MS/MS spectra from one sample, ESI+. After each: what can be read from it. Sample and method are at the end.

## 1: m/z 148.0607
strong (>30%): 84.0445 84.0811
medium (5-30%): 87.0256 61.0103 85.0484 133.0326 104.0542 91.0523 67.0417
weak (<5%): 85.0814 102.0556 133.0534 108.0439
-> Best structure, with high confidence: glutamic acid, NC(CCC(=O)O)C(=O)O (C5H9NO4, [M+H]+). Elutes at 0.3 min.
Chance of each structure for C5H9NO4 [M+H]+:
- glutamic acid, NC(CCC(=O)O)C(=O)O, p=0.93
- something else, p=0.07

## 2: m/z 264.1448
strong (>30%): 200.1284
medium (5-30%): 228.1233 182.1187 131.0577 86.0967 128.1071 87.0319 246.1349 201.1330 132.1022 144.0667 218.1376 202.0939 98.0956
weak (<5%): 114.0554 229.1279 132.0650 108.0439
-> C11H22NO6+; most likely C11H21NO6 as [M+H]+. No structure assigned. Elutes at 0.4 min.
Chance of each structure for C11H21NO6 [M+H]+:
- CC(C)CC(NCC(=O)C(O)C(O)CO)C(=O)O, p=0.19
- CC(C)CC(NCC1(O)OCC(O)C1O)C(=O)O (in silico), p=0.16
- something else, p=0.65

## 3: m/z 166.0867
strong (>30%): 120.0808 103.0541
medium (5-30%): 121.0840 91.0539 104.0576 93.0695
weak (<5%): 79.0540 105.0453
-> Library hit: Phenylalanine; C9H11NO2; [M+H]+; NC(Cc1ccccc1)C(=O)O. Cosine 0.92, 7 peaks. Elutes at 0.5 min.

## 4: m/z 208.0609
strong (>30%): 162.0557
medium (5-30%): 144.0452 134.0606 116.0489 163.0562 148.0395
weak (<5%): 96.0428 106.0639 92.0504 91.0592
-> C10H10NO4+; most likely C10H9NO4 as [M+H]+. No structure assigned. Elutes at 1.9 min.
Chance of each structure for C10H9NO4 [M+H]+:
- 2-(7-hydroxy-2-oxo-1,3-dihydroindol-3-yl)acetic acid, O=C(O)CC1C(=O)Nc2c(O)cccc21, p=0.14
- 2-(6-hydroxy-2-oxo-1,3-dihydroindol-3-yl)acetic acid, O=C(O)CC1C(=O)Nc2cc(O)ccc21, p=0.05
- 2-(5-hydroxy-2-oxo-1,3-dihydroindol-3-yl)acetic acid, O=C(O)CC1C(=O)Nc2ccc(O)cc21 (in silico), p=0.03
- something else, p=0.78

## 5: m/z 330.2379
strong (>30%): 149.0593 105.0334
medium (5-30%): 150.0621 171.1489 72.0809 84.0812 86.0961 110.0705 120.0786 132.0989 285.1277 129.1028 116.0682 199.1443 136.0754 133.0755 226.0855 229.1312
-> C16H32N3O4+; most likely C16H31N3O4 as [M+H]+. No structure assigned. Elutes at 3.0 min.
Chance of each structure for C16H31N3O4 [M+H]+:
- Val-Val-Ile, CCC(C)C(NC(=O)C(NC(=O)C(N)C(C)C)C(C)C)C(=O)O, p=0.07
- Val-Val-Leu, CC(C)CC(NC(=O)C(NC(=O)C(N)C(C)C)C(C)C)C(=O)O, p=0.05
- something else, p=0.88

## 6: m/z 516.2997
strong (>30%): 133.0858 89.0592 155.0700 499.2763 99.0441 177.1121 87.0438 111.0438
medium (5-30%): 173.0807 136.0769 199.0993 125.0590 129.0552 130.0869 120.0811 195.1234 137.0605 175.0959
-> The ion is C22H46NO12+. Elutes at 3.1 min.

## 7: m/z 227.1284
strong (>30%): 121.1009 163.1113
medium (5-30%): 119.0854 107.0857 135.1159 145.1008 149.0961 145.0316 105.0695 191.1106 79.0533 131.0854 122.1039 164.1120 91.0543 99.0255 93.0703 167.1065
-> C12H19O4+; most likely C12H18O4 as [M+H]+. No structure assigned. Elutes at 3.2 min.
Chance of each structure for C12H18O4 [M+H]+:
- 12-hydroxyjasmonic acid, O=C(O)CC1CCC(=O)C1CC=CCCO, p=0.16
- 5-[4-(5-oxooxolan-2-yl)butyl]oxolan-2-one, O=C1CCC(CCCCC2CCC(=O)O2)O1, p=0.10
- 3-(2-oxo-1-oxaspiro[4.5]decan-4-yl)propanoic acid, O=C(O)CCC1CC(=O)OC12CCCCC2, p=0.03
- something else, p=0.71

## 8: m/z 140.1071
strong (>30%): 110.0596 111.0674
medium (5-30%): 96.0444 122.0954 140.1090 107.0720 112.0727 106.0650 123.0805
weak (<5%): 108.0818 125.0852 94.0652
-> The ion is C8H14NO+. Elutes at 3.3 min.

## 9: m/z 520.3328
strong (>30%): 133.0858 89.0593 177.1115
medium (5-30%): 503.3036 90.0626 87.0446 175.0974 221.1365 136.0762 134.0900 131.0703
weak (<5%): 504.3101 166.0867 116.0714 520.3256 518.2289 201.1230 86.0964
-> Tentative: undecaethylene glycol (C22H46O12, [M+NH4]+), OCCOCCOCCOCCOCCOCCOCCOCCOCCOCCOCCO, or a close isomer. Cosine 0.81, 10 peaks. Elutes at 3.3 min.

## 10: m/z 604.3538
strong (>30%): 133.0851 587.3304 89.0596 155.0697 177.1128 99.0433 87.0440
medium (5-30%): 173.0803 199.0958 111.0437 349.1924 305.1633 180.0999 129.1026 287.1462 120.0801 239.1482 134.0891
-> C26H54NO14+; most likely C26H50O14 as [M+NH4]+. No structure assigned. Elutes at 3.4 min.

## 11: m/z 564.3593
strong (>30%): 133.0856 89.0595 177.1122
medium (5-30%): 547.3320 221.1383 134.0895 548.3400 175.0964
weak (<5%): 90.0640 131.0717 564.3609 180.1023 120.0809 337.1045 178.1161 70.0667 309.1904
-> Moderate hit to dodecaethylene glycol, OCCOCCOCCOCCOCCOCCOCCOCCOCCOCCOCCOCCO; C24H50O13 as [M+NH4]+. The formula is firmer than the structure. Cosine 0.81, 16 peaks. Elutes at 3.4 min.

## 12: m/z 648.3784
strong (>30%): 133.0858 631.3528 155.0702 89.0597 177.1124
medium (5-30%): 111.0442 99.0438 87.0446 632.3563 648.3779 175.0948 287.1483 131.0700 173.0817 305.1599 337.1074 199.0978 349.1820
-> C28H58NO15+; most likely C28H54O15 as [M+NH4]+. No structure assigned. Elutes at 3.4 min.
Chance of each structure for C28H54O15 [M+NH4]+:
- OCCOCCOCCOCCOCCOCCOC1COC2C(OCCOCCOCCOCCOCCO)COC12 (in silico), p=0.08
- O=C(O)CCCCC(=O)OCCOCCOCCOCCOCCOCCOCCOCCOCCOCCOCCO, p=0.05
- something else, p=0.87

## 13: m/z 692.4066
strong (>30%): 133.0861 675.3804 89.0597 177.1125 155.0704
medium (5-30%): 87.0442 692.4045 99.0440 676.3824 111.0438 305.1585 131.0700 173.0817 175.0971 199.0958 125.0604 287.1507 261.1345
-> C30H62NO16+; most likely C30H58O16 as [M+NH4]+. No structure assigned. Elutes at 3.5 min.
Chance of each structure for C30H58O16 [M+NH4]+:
- OCCOCCOCCOCCOCCOCCOC1COC2C(OCCOCCOCCOCCOCCOCCO)COC12 (in silico), p=0.08
- O=C(O)CCCCC(=O)OCCOCCOCCOCCOCCOCCOCCOCCOCCOCCOCCOCCO, p=0.04
- O=C(CCCCC(=O)OCCOCCOCCOCCOCCOCCO)OCCOCCOCCOCCOCCOCCO (in silico), p=0.03
- something else, p=0.85

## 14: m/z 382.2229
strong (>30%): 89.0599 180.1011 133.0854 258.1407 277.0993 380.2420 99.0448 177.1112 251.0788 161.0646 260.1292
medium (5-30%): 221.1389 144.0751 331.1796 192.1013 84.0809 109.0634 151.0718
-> The ion is C20H32NO6+. Elutes at 3.7 min.
Chance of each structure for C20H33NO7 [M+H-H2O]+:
- candoxatrilat, COCCOCC(CC1(C(=O)NC2CCC(C(=O)O)CC2)CCCC1)C(=O)O, p=0.28
- something else, p=0.72

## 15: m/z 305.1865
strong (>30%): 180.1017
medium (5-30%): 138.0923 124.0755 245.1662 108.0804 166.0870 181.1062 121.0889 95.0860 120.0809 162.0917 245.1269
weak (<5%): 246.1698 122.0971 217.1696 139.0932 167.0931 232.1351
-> The ion is C17H25N2O3+. Elutes at 3.7 min.

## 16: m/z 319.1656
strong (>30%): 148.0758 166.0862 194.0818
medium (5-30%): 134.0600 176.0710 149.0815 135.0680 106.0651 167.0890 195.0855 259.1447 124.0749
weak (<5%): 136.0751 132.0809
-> C17H23N2O4+; most likely C17H22N2O4 as [M+H]+. No structure assigned. Elutes at 3.8 min.

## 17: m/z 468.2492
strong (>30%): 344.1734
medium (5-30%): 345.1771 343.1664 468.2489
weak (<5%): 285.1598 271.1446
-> The ion is C26H34N3O5+. Possibly formed in the source. Elutes at 3.9 min.

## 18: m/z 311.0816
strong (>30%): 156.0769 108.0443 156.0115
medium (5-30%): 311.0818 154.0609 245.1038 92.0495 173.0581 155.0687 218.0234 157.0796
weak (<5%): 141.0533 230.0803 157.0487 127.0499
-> The ion is C12H15N4O4S+. Class: Benzene and substituted derivatives. Elutes at 3.9 min.

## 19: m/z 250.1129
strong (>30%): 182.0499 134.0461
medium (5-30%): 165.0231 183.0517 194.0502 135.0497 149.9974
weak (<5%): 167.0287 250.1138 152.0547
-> C11H16N5S+; most likely C11H15N5S as [M+H]+. No structure assigned. Class: Imidazopyrimidines. Elutes at 4.5 min.
Chance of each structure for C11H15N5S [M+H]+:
- N-(3-methylbut-2-enyl)-2-methylsulfanyl-7H-purin-6-amine, CSc1nc(NCC=C(C)C)c2[nH]cnc2n1, p=0.34
- something else, p=0.66

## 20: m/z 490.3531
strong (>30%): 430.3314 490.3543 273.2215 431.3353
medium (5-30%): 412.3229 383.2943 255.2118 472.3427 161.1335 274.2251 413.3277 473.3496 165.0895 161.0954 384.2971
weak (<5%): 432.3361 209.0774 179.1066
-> C29H48NO5+; most likely C29H47NO5 as [M+H]+. No structure assigned. Elutes at 4.7 min.
Chance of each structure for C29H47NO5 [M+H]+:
- CC(=O)OC1CC(CO)CNC12OC1CC3C4CCC5CC(O)CCC5(C)C4CCC3(C)C1C2C (in silico), p=0.15
- CC(=O)OC1CCC2(C)C(CCC3C2CCC2(C)C3CC3OC4(NCC(CO)CC4O)C(C)C32)C1 (in silico), p=0.03
- something else, p=0.82

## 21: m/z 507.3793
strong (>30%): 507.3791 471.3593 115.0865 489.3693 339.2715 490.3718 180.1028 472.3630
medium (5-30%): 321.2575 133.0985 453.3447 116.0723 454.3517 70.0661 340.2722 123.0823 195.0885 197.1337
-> C29H51N2O5+; most likely C29H50N2O5 as [M+H]+. No structure assigned. Class: Steroids and steroid derivatives. Elutes at 4.7 min.
Chance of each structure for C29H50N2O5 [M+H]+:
- CC(CCC(=O)NC(CCCN)C(=O)O)C1CCC2C3C(O)CC4CCCCC4(C)C3CC(O)C12C (in silico), p=0.05
- Ornithine-DCA, CC(CCC(=O)NC(CCCN)C(=O)O)C1CCC2C3CCC4CC(O)CCC4(C)C3CC(O)C12C (in silico), p=0.05
- CC(CCC(=O)NCCCC(N)C(=O)O)C1CCC2C3CCC4CC(O)CCC4(C)C3CC(O)C12C (in silico), p=0.03
- something else, p=0.87

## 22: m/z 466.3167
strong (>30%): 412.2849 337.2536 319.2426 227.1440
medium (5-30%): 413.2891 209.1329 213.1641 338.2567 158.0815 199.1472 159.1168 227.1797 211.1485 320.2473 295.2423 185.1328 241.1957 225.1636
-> Level 3: C26H43NO6 | [M+H]+ | glycocholic acid or isomer | C1C2C(C(O)CC3CC(O)CCC32C)C2CCC(C(C)CCC(=O)NCC(=O)O)C2(C)C1O Ambiguous: glycohyocholic acid (CC(CCC(=O)NCC(=O)O)C1CCC2C3C(O)C(O)C4CC(O)CCC4(C)C3CCC12C) fits too. Elutes at 4.8 min.

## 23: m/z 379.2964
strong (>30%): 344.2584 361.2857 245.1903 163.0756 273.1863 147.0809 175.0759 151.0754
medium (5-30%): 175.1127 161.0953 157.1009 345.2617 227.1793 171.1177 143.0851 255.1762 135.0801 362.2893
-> Ion formula probably C22H39N2O3+. Elutes at 4.8 min.

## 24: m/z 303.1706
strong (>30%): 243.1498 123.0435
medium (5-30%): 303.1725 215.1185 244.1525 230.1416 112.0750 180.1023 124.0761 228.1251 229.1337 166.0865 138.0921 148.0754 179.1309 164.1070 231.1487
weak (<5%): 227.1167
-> Ion formula probably C17H23N2O3+. Elutes at 4.8 min.

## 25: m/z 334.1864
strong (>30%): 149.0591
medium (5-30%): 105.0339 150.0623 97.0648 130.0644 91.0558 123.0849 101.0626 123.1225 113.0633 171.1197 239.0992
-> Unassigned. Elutes at 4.9 min.

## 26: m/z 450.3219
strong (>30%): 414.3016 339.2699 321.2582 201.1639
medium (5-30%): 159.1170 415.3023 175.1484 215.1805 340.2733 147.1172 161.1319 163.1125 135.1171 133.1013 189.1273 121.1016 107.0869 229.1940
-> C26H43NO5, [M+H]+: Glycoursodeoxycholic acid or an isomer (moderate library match). C1(O)CC2CC(O)CCC2(C)C2CCC3(C)C(C(C)CCC(=O)NCC(=O)O)CCC3C12 Ambiguous: glycodeoxycholic acid (CC(CCC(=O)NCC(=O)O)C1CCC2C3CCC4CC(O)CCC4(C)C3CC(O)C12C) fits too. Elutes at 5.4 min.

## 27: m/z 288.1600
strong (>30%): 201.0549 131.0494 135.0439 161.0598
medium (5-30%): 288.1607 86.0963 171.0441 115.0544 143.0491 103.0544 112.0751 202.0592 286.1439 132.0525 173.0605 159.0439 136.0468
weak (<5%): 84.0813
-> C17H22NO3+; most likely C17H21NO3 as [M+H]+. No structure assigned. Elutes at 5.5 min.
Chance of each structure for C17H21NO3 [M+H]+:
- 5-(1,3-benzodioxol-5-yl)-1-piperidin-1-ylpent-4-en-1-one, O=C(CCC=Cc1ccc2c(c1)OCO2)N1CCCCC1 (in silico), p=0.15
- something else, p=0.85

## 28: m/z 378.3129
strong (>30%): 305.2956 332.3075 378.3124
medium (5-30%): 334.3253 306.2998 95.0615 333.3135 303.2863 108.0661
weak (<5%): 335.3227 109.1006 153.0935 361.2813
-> C22H40N3O2+; most likely C22H39N3O2 as [M+H]+. No structure assigned. Elutes at 5.6 min.
Chance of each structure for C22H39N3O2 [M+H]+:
- CCCCCCCCCCCCCCCC1NC(C(=O)O)Cc2[nH]cnc21 (in silico), p=0.19
- something else, p=0.81

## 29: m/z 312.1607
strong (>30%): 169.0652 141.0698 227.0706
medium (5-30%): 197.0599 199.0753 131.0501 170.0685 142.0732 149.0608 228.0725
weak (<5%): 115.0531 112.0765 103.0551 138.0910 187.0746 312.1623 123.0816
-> The ion is C19H22NO3+. Class: Benzodioxoles. Elutes at 6.1 min.

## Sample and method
Organism or sample type: Homo sapiens
Instrument: maXis
Preparation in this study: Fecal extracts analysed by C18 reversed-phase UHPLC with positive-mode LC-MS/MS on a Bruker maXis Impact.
Treatment: baseline before ketone supplementation
Time: baseline
Material: feces
Method: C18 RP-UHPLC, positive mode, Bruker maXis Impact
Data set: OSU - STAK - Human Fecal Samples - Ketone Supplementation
